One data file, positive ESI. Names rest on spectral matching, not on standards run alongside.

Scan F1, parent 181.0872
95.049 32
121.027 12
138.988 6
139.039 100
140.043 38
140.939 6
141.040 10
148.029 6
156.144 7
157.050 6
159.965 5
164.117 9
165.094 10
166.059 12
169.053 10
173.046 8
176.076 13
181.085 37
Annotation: Likely formula C10H12O3 ([M+H]+, ion C10H13O3+). Retention time: 4.3 min.
Assigned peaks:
95.049 C6H7O+ loss of C4H6O2
121.027 C7H5O2+ loss of C3H8O
139.039 C7H7O3+ loss of C3H6
181.085 C10H13O3+ precursor
Structure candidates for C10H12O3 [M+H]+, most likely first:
Propylparaben, CCCOC(=O)c1ccc(O)cc1 (0.44)
Isopropylparaben, CC(C)OC(=O)c1ccc(O)cc1 (0.09)
not listed (0.47)

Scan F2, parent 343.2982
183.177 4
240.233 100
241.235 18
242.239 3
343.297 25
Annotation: Ion formula C19H39N2O3+; adduct and structure open. Class: Carboxylic acids and derivatives. Retention time: 4.7 min.
Assigned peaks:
240.233 C15H30NO+
343.297 C19H39N2O3+ precursor

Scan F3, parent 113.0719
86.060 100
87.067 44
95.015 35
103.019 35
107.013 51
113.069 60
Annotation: Likely formula C5H8N2O ([M+H]+, ion C5H9N2O+). Retention time: 5.7 min.
Assigned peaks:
86.060 C4H8NO+ loss of HCN

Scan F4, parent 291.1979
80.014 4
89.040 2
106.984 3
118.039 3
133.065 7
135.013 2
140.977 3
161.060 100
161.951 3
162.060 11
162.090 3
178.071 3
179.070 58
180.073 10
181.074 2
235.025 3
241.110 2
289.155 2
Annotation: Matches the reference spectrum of Octinoxate. Formula C18H26O3, ion [M+H]+, structure CCCCC(CC)COC(=O)C=Cc1ccc(OC)cc1. Belongs to Cinnamic acids and derivatives. Retention time: 7.3 min.
Assigned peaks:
133.065 C9H9O+
161.060 C10H9O2+
179.070 C10H11O3+

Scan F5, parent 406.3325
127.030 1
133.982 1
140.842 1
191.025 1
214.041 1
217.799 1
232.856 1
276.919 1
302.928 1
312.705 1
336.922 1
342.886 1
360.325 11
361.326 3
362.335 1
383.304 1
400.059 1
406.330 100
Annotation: Likely formula C23H45NO3 ([M+Na]+, ion C23H45NNaO3+). Another ion of the same compound would help confirm this. Retention time: 7.9 min.
Assigned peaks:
360.325 C22H43NNaO+ loss of CH2O2
406.330 C23H45NNaO3+ precursor

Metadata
Sample origin: Homo sapiens
Acquired on: maXis
Method: C18 reverse phase, ESI positive, maXis
Clinical group: healthy
Material: hand skin swab
Extract: ethanol-water (1:1)
Dataset: Trace detection of skin molecules on objects Volunteers 1-11 MS/MS Data
MassIVE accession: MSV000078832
